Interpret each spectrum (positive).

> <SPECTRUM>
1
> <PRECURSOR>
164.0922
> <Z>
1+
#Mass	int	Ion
54.0207	1
58.0387	1
68.0343	1
71.0577	1
94.0409	5	C4H4N3+ (loss of C3H6N2)
94.9771	2
96.0556	3	C4H6N3+ (loss of C3H4N2)
97.0590	2
105.0379	1
106.0426	1
108.0437	3
110.0596	2
120.0414	11
121.0504	12	C5H5N4+ (loss of C2H5N)
122.0593	5
123.0663	6	C5H7N4+ (loss of C2H3N)
124.0493	3
125.1071	1
126.0527	2
134.0564	1
136.0733	2
138.0869	3
148.0600	3	C6H6N5+ (loss of CH4)
149.0487	3
149.0721	11
150.0443	1
162.0805	3
164.0920	100	C7H10N5+ precursor
ID: Composition C7H10N5+; not identified further. RT 26 s.

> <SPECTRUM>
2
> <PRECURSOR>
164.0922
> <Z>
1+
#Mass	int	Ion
54.0210	6
54.0333	8	C3H4N+ (loss of C4H6N4)
56.0497	14	C3H6N+ (loss of C4H4N4)
65.0158	11
66.0193	9
66.0357	10
67.0288	19	C3H3N2+ (loss of C4H7N3)
69.0396	9
79.0286	21	C4H3N2+ (loss of C3H7N3)
80.0355	11
81.0430	6	C4H5N2+ (loss of C3H5N3)
92.0229	26	C4H2N3+ (loss of C3H8N2)
93.0314	100
94.0391	31	C4H4N3+ (loss of C3H6N2)
95.0463	10
95.0670	6
96.0555	8	C4H6N3+ (loss of C3H4N2)
108.0416	13
119.0350	21	C5H3N4+ (loss of C2H7N)
120.0427	83
121.0496	31	C5H5N4+ (loss of C2H5N)
122.0598	18
123.0651	6
135.0634	9
137.0813	5	C6H9N4+ (loss of HCN)
148.0613	7	C6H6N5+ (loss of CH4)
149.0644	7
164.0901	7
ID: Ion C7H10N5+, likely [M+H]+ of C7H9N5; structure open. RT 26 s.
Ranked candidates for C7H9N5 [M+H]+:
- 6-dimethylaminopurine, CN(C)c1ncnc2nc[nH]c12, p=0.13
- something else, p=0.87

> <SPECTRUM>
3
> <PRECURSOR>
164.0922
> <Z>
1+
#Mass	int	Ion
52.9997	1
57.0420	1
67.0281	1
71.0607	2	C3H7N2+ (loss of C4H3N3)
79.0269	1
80.0390	1
81.0308	1
81.9615	1
93.0341	1
94.0375	2
96.0569	1	C4H6N3+ (loss of C3H4N2)
106.0387	1
108.0568	1
119.0342	3
120.0423	9
121.0499	9	C5H5N4+ (loss of C2H5N)
122.0595	2
123.0655	3	C5H7N4+ (loss of C2H3N)
124.0659	1
130.0595	1
133.0497	1
137.0860	5
148.0618	1
149.0447	1
149.0682	13
153.9575	1
162.0773	4
164.0929	100	C7H10N5+ precursor
ID: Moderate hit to 6-dimethylaminopurine, CN(C)c1ncnc2[nH]cnc12; C7H9N5 as [M+H]+. The formula is firmer than the structure. RT 32 s.

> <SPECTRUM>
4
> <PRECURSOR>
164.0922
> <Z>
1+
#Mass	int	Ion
54.0354	7
65.0125	34	C3HN2+ (loss of C4H9N3)
66.0200	39
67.0315	13
68.0323	20
80.0231	9
80.0353	9
82.0469	9
83.0519	7
92.0243	39	C4H2N3+ (loss of C3H8N2)
93.0322	93
94.0385	28	C4H4N3+ (loss of C3H6N2)
95.0463	11
95.0632	11
105.0308	8
106.0386	9
107.0354	23	C4H3N4+ (loss of C3H7N)
108.0438	33
119.0331	14
120.0431	100
121.0519	54	C5H5N4+ (loss of C2H5N)
122.0441	7
122.0612	44
123.0628	13
130.0624	11
148.0611	40	C6H6N5+ (loss of CH4)
149.0667	18
164.0926	9	C7H10N5+ precursor
ID: C7H9N5, [M+H]+: 6-dimethylaminopurine or an isomer (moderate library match). CN(C)c1ncnc2[nH]cnc12. RT 32 s.

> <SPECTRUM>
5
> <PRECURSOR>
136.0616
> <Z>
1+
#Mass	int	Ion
51.0093	4
52.0167	5
53.0134	8	C2HN2+ (loss of C3H5N3)
55.0289	69	C2H3N2+ (loss of C3H3N3)
55.9372	15
65.0134	100	C3HN2+ (loss of C2H5N3)
65.0366	5
66.0167	5
66.0311	5
66.0441	9
67.0284	41	C3H3N2+ (loss of C2H3N3)
67.0376	13
67.0540	6
77.0142	4	C4HN2+ (loss of CH5N3)
77.0384	18
78.0323	8
80.0489	8
81.0436	3
92.0236	47	C4H2N3+ (loss of CH4N2)
93.0267	21
94.0377	6
94.0695	7
95.0760	8
96.0452	4
108.0791	5
109.0513	4
110.0372	9
119.0357	44	C5H3N4+ (loss of NH3)
ID: Level 3: C5H5N5 | [M+H]+ | Adenine or isomer | n1cnc(N)c2nc[nH]c12. RT 32 s.

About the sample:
Species: Antarctic bacteria
Mass spectrometer: Agilent QTOF
Preparation in this study: In situ ethyl acetate extraction of 7-day cultures at 15 °C, dried, resuspended in methanol; 1 µL on Zorbax C8 RRHD column, water/acetonitrile gradient, Agilent QTOF MS/MS at 20 eV.
Study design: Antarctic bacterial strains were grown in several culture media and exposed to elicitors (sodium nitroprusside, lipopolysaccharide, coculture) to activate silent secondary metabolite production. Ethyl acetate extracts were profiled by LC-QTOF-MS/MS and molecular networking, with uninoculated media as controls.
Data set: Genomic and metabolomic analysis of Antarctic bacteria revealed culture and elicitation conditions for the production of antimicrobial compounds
Tags: Metabolome, Antarctic, Bacteria
